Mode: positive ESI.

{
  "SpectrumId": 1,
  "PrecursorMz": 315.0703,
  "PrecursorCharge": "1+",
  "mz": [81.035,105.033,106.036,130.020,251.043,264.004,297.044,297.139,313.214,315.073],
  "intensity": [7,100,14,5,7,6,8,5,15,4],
  "assignment": ["","C7H5O+","","","","","","","","precursor"]
}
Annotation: The ion is C13H15O9+. Another ion of the same compound would help confirm this. Estimated probability 0.95. Elutes at 82 s.

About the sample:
Sample origin: Citrus sinensis
Instrument: maXis 4G
Run details: extract: ethanol (100%); material: leaf
Study: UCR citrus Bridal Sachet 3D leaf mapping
